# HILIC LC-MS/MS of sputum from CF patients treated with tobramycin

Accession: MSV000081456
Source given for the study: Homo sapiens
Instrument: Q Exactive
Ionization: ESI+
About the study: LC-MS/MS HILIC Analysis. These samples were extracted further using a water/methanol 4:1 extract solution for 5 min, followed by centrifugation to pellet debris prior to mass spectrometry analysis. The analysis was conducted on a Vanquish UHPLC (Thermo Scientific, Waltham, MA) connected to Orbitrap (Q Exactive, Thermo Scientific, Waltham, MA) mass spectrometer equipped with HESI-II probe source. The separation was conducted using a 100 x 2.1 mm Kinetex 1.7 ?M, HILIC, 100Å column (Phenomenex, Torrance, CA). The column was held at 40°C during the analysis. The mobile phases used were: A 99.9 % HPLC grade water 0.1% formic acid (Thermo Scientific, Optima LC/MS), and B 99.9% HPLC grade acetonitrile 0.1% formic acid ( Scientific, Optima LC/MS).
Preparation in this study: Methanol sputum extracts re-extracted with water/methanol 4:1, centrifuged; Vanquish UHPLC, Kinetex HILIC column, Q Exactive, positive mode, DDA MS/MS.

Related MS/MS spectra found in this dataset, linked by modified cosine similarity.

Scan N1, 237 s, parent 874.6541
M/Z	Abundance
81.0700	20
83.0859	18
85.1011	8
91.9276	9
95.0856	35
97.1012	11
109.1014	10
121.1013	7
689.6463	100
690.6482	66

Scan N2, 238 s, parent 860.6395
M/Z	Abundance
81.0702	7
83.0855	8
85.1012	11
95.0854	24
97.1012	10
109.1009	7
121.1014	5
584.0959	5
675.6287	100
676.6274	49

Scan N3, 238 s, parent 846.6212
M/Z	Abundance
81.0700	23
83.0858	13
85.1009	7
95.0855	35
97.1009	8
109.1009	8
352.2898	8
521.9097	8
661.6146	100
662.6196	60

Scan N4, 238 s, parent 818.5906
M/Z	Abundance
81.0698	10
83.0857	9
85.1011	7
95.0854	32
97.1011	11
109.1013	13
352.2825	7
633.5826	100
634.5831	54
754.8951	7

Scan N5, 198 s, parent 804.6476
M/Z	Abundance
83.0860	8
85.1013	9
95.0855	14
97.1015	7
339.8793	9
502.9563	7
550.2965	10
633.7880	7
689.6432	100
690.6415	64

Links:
N4 to N2: +42.0488, +C3H6
N2 to N1: +14.0146, +CH2
N3 to N2: +14.0183, +CH2
N5 to N1: +70.0065, +C3H2O2

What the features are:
N2: phosphatidylserine; PS 41:1; C47H90NO10P; [M+H]+.
N4: Fragments are those of a phosphatidylserine. Mass fits PS 38:1, C44H84NO10P, as [M+H]+.
N1: phosphatidylserine; PS 42:1; C48H92NO10P; [M+H]+.
N3: phosphatidylserine; PS 40:1; C46H88NO10P; [M+H]+.
N5: Composition C45H91NO8P+; not identified further. Class: Glycerophospholipids.
